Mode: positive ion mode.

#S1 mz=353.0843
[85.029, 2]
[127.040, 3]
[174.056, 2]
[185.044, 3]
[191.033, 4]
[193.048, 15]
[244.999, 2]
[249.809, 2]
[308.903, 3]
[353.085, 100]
Ion C14H18NaO9+, likely [M+Na]+ of C14H18O9; structure open. Confidence 0.93. RT 43 s.
Annotated peaks: 85.029 = C4H5O2+; 185.044 = C8H9O5+; 193.048 = C8H10NaO4+; 353.085 = C14H18NaO9+ (precursor)

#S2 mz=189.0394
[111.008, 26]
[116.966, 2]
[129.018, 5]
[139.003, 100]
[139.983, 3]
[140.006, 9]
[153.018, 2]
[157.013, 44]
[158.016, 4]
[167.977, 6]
Ion C7H9O6+, likely [M+H]+ of C7H8O6; structure open. Likely class: Carboxylic acids and derivatives. Confidence 0.98. RT 43 s.
Annotated peaks: 111.008 = C5H3O3+ loss of C2H6O3; 129.018 = C5H5O4+ loss of C2H4O2; 157.013 = C6H5O5+ loss of CH4O
Ranked candidates for C7H8O6 [M+H]+: 2-(methoxycarbonylmethyl)but-2-enedioic acid, COC(=O)CC(=CC(=O)O)C(=O)O (0.21); 3-(methoxycarbonyl)pent-2-enedioic acid, COC(=O)C(=CC(=O)O)CC(=O)O (0.10); other (0.69)

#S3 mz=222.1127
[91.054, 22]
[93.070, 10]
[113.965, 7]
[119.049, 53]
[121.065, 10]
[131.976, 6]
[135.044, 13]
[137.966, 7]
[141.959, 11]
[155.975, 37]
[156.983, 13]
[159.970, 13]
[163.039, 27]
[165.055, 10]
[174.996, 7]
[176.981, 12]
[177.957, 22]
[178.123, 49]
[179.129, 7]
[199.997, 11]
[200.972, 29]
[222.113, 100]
Ion formula C12H16NO3+; adduct and structure open. Confidence 0.96. RT 45 s.
Annotated peaks: 91.054 = C7H7+; 93.070 = C7H9+; 119.049 = C8H7O+; 121.065 = C8H9O+; 135.044 = C8H7O2+ loss of C4H9NO; 163.039 = C9H7O3+ loss of C3H9N; 165.055 = C9H9O3+ loss of C3H7N; 178.123 = C11H16NO+ loss of CO2; 222.113 = C12H16NO3+ (precursor)

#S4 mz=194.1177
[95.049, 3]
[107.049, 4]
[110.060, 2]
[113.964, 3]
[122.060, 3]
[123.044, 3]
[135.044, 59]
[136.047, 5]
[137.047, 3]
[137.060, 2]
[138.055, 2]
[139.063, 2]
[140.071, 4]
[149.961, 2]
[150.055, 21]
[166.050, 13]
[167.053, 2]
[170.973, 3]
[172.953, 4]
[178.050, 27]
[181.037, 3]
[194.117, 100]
Ion formula C11H16NO2+; adduct and structure open. Confidence 0.98. RT 48 s.
Annotated peaks: 95.049 = C6H7O+ loss of C5H9NO; 107.049 = C7H7O+ loss of C4H9NO; 110.060 = C6H8NO+ loss of C5H8O; 122.060 = C7H8NO+ loss of C4H8O; 123.044 = C7H7O2+ loss of C4H9N; 135.044 = C8H7O2+ loss of C3H9N; 140.071 = C7H10NO2+ loss of C4H6; 150.055 = C8H8NO2+ loss of C3H8; 194.117 = C11H16NO2+ (precursor)

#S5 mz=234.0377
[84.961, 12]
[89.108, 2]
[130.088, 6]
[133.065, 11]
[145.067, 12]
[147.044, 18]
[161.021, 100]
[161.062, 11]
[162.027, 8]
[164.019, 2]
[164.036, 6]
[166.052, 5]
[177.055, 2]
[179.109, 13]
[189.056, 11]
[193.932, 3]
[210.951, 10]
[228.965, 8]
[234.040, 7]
Ion C9H9NNaO5+, likely [M+Na]+ of C9H9NO5; structure open. This ion alone may not settle the call. Confidence 0.91. RT 49 s.
Annotated peaks: 147.044 = C9H7O2+ loss of H2NNaO3; 161.021 = C7H6NaO3+ loss of C2H3NO2

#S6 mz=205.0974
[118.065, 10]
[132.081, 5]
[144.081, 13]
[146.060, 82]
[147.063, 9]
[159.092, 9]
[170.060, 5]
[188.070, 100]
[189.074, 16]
[M+H]+, C11H12N2O2, NC(Cc1c[nH]c2ccccc12)C(=O)O, Tryptophan [level 2] Ambiguous: O=C(O)CNCc1c[nH]c2ccccc12 fits too. Belongs to Indoles and derivatives. RT 59 s.
Annotated peaks: 118.065 = C8H8N+ loss of C3H5NO2; 132.081 = C9H10N+ loss of C2H3NO2; 144.081 = C10H10N+ loss of CH3NO2; 146.060 = C9H8NO+ loss of C2H5NO; 159.092 = C10H11N2+ loss of CH2O2; 170.060 = C11H8NO+ loss of H2O + NH3; 188.070 = C11H10NO2+ loss of NH3

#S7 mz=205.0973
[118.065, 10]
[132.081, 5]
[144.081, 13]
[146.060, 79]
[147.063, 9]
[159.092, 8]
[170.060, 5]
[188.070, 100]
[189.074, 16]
C11H12N2O2, seen as [M+H]+. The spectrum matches Tryptophan, NC(Cc1c[nH]c2ccccc12)C(=O)O (MSI level 2). The spectrum does not separate it from O=C(O)CNCc1c[nH]c2ccccc12. (Organoheterocyclic compounds / Indoles and derivatives). RT 64 s.
Annotated peaks: 118.065 = C8H8N+ loss of C3H5NO2; 132.081 = C9H10N+ loss of C2H3NO2; 144.081 = C10H10N+ loss of CH3NO2; 146.060 = C9H8NO+ loss of C2H5NO; 159.092 = C10H11N2+ loss of CH2O2; 170.060 = C11H8NO+ loss of H2O + NH3; 188.070 = C11H10NO2+ loss of NH3

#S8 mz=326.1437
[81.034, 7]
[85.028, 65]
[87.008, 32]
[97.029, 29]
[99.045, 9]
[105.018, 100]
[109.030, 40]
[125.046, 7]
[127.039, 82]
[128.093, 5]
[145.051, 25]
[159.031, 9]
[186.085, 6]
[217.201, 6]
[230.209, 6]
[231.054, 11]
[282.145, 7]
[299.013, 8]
Ion C12H24NO9+, likely [M+NH4]+ of C12H20O9; structure open. Likely class: Organooxygen compounds. Confidence 0.99. RT 68 s.
Annotated peaks: 81.034 = C5H5O+; 85.028 = C4H5O2+; 87.008 = C3H3O3+; 97.029 = C5H5O2+; 99.045 = C5H7O2+; 105.018 = C3H5O4+; 127.039 = C6H7O3+
Ranked candidates for C12H20O9 [M+NH4]+: CC(C)OC1OC(COC(=O)CC(=O)O)C(O)C(O)C1O (in silico) (0.15); CCCOC1OC(COC(=O)CC(=O)O)C(O)C(O)C1O (in silico) (0.07); other (0.78)

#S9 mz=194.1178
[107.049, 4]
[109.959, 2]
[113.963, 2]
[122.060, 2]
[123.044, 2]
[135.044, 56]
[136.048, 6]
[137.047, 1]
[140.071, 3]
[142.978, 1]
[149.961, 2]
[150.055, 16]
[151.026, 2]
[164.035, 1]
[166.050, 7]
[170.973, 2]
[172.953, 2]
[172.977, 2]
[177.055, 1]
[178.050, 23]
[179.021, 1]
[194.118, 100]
Ion formula C11H16NO2+; adduct and structure open. Confidence 0.98. RT 72 s.
Annotated peaks: 107.049 = C7H7O+ loss of C4H9NO; 135.044 = C8H7O2+ loss of C3H9N; 140.071 = C7H10NO2+ loss of C4H6; 150.055 = C8H8NO2+ loss of C3H8; 194.118 = C11H16NO2+ (precursor)

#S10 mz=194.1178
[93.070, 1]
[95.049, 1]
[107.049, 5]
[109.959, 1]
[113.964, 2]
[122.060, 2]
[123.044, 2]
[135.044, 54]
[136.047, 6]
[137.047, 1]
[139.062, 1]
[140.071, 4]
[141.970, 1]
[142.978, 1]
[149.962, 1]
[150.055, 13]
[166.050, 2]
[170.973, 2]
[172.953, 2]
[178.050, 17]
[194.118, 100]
Ion formula C11H16NO2+; adduct and structure open. Confidence 0.98. RT 78 s.
Annotated peaks: 107.049 = C7H7O+ loss of C4H9NO; 135.044 = C8H7O2+ loss of C3H9N; 140.071 = C7H10NO2+ loss of C4H6; 150.055 = C8H8NO2+ loss of C3H8; 194.118 = C11H16NO2+ (precursor)

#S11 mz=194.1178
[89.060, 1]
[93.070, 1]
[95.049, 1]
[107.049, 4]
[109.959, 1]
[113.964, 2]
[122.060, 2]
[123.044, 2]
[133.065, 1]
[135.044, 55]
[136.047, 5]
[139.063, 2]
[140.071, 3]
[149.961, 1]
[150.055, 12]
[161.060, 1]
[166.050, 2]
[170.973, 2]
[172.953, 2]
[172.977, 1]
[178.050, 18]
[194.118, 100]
Ion formula C11H16NO2+; adduct and structure open. Confidence 0.98. RT 83 s.
Annotated peaks: 107.049 = C7H7O+ loss of C4H9NO; 135.044 = C8H7O2+ loss of C3H9N; 140.071 = C7H10NO2+ loss of C4H6; 150.055 = C8H8NO2+ loss of C3H8; 194.118 = C11H16NO2+ (precursor)

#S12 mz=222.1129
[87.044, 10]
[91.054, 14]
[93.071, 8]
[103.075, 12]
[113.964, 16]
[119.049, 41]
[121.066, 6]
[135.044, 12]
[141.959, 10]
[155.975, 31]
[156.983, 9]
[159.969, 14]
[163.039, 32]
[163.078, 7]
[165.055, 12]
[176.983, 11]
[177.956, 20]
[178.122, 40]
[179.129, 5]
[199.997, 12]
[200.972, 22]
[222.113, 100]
Ion formula C12H16NO3+; adduct and structure open. Confidence 0.96. RT 83 s.
Annotated peaks: 87.044 = C4H7O2+; 91.054 = C7H7+; 93.071 = C7H9+; 103.075 = C5H11O2+; 119.049 = C8H7O+; 135.044 = C8H7O2+ loss of C4H9NO; 163.039 = C9H7O3+ loss of C3H9N; 165.055 = C9H9O3+ loss of C3H7N; 178.122 = C11H16NO+ loss of CO2; 222.113 = C12H16NO3+ (precursor)

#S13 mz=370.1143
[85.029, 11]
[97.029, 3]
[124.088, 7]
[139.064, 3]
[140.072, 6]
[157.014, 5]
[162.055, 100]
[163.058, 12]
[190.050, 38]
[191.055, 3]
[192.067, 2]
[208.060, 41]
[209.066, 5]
Ion C16H20NO9+, likely [M+H]+ of C16H19NO9; structure open. Confidence 0.98. RT 84 s.
Annotated peaks: 85.029 = C4H5O2+; 157.014 = C6H5O5+; 162.055 = C9H8NO2+; 190.050 = C10H8NO3+; 208.060 = C10H10NO4+
Ranked candidates for C16H19NO9 [M+H]+: 7-hydroxy-2-oxindole-3-acetic acid beta-glucoside, O=C(O)CC1C(=O)Nc2c(OC3OC(CO)C(O)C(O)C3O)cccc21 (0.15); other (0.85)

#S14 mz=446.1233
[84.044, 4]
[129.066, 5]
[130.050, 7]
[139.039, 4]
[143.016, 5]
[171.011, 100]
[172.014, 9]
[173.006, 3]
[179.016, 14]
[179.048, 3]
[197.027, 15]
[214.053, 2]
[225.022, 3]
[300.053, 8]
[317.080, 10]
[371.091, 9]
Ion C17H24N3O9S+, likely [M+H]+ of C17H23N3O9S; structure open. Likely class: Carboxylic acids and derivatives. Confidence 1.00. RT 87 s.
Annotated peaks: 129.066 = C5H9N2O2+; 130.050 = C5H8NO3+; 143.016 = C6H7O2S+; 171.011 = C7H7O3S+; 179.016 = C9H7O2S+; 197.027 = C9H9O3S+; 300.053 = C12H14NO6S+; 317.080 = C12H17N2O6S+; 371.091 = C15H19N2O7S+ loss of C2H5NO2
Ranked candidates for C17H23N3O9S [M+H]+: COc1cc(O)cc(SCC(NC(=O)CCC(N)C(=O)O)C(=O)NCC(=O)O)c1O (0.07); Cc1c(O)cc(O)c(O)c1SCC(NC(=O)CCC(N)C(=O)O)C(=O)NCC(=O)O (in silico) (0.04); Cc1cc(O)c(O)c(O)c1SCC(NC(=O)CCC(N)C(=O)O)C(=O)NCC(=O)O (in silico) (0.04); Cc1c(SCC(NC(=O)CCC(N)C(=O)O)C(=O)NCC(=O)O)cc(O)c(O)c1O (in silico) (0.03); other (0.82)

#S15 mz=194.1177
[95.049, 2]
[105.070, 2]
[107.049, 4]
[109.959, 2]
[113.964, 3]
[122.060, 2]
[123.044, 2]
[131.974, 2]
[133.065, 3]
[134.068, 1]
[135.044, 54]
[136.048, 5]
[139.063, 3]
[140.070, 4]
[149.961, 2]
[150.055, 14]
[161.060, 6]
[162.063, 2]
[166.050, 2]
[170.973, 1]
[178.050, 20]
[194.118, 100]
Ion formula C11H16NO2+; adduct and structure open. Confidence 0.98. RT 89 s.
Annotated peaks: 105.070 = C8H9+ loss of C3H7NO2; 107.049 = C7H7O+ loss of C4H9NO; 123.044 = C7H7O2+ loss of C4H9N; 133.065 = C9H9O+ loss of C2H7NO; 135.044 = C8H7O2+ loss of C3H9N; 140.070 = C7H10NO2+ loss of C4H6; 150.055 = C8H8NO2+ loss of C3H8; 194.118 = C11H16NO2+ (precursor)

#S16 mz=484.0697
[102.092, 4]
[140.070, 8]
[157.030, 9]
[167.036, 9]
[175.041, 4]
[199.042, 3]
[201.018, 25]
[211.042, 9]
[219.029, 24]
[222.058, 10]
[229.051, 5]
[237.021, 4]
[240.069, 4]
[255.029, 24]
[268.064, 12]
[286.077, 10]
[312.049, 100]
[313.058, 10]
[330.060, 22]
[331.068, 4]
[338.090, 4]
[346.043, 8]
Not annotated. RT 90 s.

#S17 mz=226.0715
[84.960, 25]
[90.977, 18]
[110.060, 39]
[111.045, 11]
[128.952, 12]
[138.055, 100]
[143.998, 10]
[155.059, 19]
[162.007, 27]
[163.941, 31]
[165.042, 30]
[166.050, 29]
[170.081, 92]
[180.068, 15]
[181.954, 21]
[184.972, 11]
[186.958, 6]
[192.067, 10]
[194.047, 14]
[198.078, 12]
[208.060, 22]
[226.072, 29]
Ion C10H12NO5+, likely [M+H]+ of C10H11NO5; structure open. Confidence 0.95. RT 98 s.
Annotated peaks: 110.060 = C6H8NO+; 111.045 = C6H7O2+; 138.055 = C7H8NO2+ loss of C3H4O3; 165.042 = C8H7NO3+•; 166.050 = C8H8NO3+ loss of C2H4O2; 170.081 = C8H12NO3+ loss of C2O2; 208.060 = C10H10NO4+ loss of H2O; 226.072 = C10H12NO5+ (precursor)

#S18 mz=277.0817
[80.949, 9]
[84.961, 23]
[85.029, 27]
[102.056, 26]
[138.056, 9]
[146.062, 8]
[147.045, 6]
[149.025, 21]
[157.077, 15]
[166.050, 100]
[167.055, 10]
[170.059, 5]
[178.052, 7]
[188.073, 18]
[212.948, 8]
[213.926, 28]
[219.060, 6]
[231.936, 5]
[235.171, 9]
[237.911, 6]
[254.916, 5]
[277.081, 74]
Unknown. RT 98 s.

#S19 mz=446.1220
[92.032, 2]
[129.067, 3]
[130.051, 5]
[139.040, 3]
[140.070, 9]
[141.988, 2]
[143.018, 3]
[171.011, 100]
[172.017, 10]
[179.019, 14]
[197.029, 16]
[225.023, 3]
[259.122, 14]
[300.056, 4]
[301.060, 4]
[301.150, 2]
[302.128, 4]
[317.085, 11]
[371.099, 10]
Ion C17H24N3O9S+, likely [M+H]+ of C17H23N3O9S; structure open. Likely class: Carboxylic acids and derivatives. Confidence 0.96. RT 99 s.
Annotated peaks: 130.051 = C5H8NO3+; 171.011 = C7H7O3S+; 179.019 = C5H7O7+; 197.029 = C5H9O8+; 317.085 = C11H15N3O8+•
Ranked candidates for C17H23N3O9S [M+H]+: COc1cc(O)cc(SCC(NC(=O)CCC(N)C(=O)O)C(=O)NCC(=O)O)c1O (0.07); Cc1c(O)cc(O)c(O)c1SCC(NC(=O)CCC(N)C(=O)O)C(=O)NCC(=O)O (in silico) (0.04); Cc1cc(O)c(O)c(O)c1SCC(NC(=O)CCC(N)C(=O)O)C(=O)NCC(=O)O (in silico) (0.04); Cc1c(SCC(NC(=O)CCC(N)C(=O)O)C(=O)NCC(=O)O)cc(O)c(O)c1O (in silico) (0.03); other (0.82)

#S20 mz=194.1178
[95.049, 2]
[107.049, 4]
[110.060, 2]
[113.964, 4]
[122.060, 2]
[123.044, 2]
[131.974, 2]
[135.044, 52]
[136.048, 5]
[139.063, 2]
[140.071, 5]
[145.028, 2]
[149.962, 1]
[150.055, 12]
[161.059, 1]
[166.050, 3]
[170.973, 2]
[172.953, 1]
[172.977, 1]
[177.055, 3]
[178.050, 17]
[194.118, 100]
Ion formula C11H16NO2+; adduct and structure open. Confidence 0.98. RT 99 s.
Annotated peaks: 107.049 = C7H7O+ loss of C4H9NO; 122.060 = C7H8NO+ loss of C4H8O; 135.044 = C8H7O2+ loss of C3H9N; 140.071 = C7H10NO2+ loss of C4H6; 150.055 = C8H8NO2+ loss of C3H8; 194.118 = C11H16NO2+ (precursor)

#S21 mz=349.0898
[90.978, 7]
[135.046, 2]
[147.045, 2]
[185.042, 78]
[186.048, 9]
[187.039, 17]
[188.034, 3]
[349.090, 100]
Ion C15H18NaO8+, likely [M+Na]+ of C15H18O8; structure open. Confidence 0.99. RT 101 s.
Annotated peaks: 185.042 = C6H10NaO5+; 187.039 = C11H7O3+; 349.090 = C15H18NaO8+ (precursor)
Ranked candidates for C15H18O8 [M+Na]+: O=C(C=Cc1ccccc1O)OC1OC(CO)C(O)C(O)C1O (0.08); O=C(O)C=Cc1ccccc1OC1OC(CO)C(O)C(O)C1O (0.05); O=C(O)C=Cc1ccc(OC2OC(CO)C(O)C(O)C2O)cc1 (0.05); Coumaroyl Hexoside, O=C(C=Cc1ccc(O)cc1)OC1OC(CO)C(O)C(O)C1O (0.05); other (0.77)

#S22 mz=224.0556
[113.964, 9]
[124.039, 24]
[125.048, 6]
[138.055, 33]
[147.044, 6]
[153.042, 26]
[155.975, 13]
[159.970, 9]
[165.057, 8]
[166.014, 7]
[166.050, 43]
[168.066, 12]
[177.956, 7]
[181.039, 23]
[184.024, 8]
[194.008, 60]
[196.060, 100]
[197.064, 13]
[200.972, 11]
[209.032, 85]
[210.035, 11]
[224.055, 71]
Ion formula probably C10H10NO5+. Confidence 0.81. RT 105 s.
Annotated peaks: 124.039 = C6H6NO2+; 138.055 = C7H8NO2+ loss of C3H2O3; 147.044 = C9H7O2+ loss of CH3NO3; 153.042 = C7H7NO3+•; 166.014 = C7H4NO4+ loss of C3H6O; 166.050 = C8H8NO3+ loss of C2H2O2; 168.066 = C8H10NO3+ loss of C2O2; 184.024 = C7H6NO5+ loss of C3H4; 196.060 = C9H10NO4+ loss of CO; 209.032 = C9H7NO5+•; 224.055 = C10H10NO5+ (precursor)

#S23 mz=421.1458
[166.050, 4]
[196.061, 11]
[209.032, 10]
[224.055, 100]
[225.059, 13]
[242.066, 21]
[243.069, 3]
Ion C16H25N2O11+, likely [M+NH4]+ of C16H21NO11; structure open. Confidence 0.99. RT 105 s.
Annotated peaks: 166.050 = C8H8NO3+; 196.061 = C9H10NO4+; 224.055 = C10H10NO5+; 242.066 = C10H12NO6+
Ranked candidates for C16H21NO11 [M+NH4]+: COc1ccc2c(c1OC)OC(OC1OC(CO)C(O)C(O)C1O)C(=O)N2O (0.30); other (0.70)

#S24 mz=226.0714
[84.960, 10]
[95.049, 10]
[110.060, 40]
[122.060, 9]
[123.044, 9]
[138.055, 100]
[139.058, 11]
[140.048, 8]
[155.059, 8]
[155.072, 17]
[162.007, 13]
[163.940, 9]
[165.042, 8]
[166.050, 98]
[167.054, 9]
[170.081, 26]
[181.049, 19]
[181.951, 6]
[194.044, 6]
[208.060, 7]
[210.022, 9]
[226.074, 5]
Ion C10H12NO5+, likely [M+H]+ of C10H11NO5; structure open. Confidence 0.97. RT 111 s.
Annotated peaks: 95.049 = C6H7O+; 110.060 = C6H8NO+; 122.060 = C7H8NO+; 123.044 = C7H7O2+; 138.055 = C7H8NO2+ loss of C3H4O3; 166.050 = C8H8NO3+ loss of C2H4O2; 170.081 = C8H12NO3+ loss of C2O2; 181.049 = C9H9O4+ loss of CH3NO; 194.044 = C9H8NO4+ loss of CH4O; 208.060 = C10H10NO4+ loss of H2O

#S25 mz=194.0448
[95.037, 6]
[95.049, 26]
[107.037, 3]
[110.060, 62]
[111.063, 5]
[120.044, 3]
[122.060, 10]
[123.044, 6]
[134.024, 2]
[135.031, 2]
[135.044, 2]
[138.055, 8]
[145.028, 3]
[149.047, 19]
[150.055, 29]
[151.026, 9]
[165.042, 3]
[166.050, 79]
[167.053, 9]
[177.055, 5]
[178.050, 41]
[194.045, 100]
Ion formula C9H8NO4+; adduct and structure open. Possibly formed in the source. Confidence 1.00. RT 117 s.
Annotated peaks: 95.049 = C6H7O+ loss of C3HNO3; 110.060 = C6H8NO+ loss of C3O3; 122.060 = C7H8NO+ loss of C2O3; 123.044 = C7H7O2+ loss of C2HNO2; 138.055 = C7H8NO2+ loss of C2O2; 149.047 = C8H7NO2+•; 150.055 = C8H8NO2+ loss of CO2; 151.026 = C7H5NO3+•; 166.050 = C8H8NO3+ loss of CO; 194.045 = C9H8NO4+ (precursor)

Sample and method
Species: Zea mays with Bacillus subtilis
Instrument: Q-Exactive
Preparation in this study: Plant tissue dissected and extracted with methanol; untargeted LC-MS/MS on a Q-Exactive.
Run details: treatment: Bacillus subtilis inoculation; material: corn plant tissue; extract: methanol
Project: Corn-Bacillus Interaction V
Keywords: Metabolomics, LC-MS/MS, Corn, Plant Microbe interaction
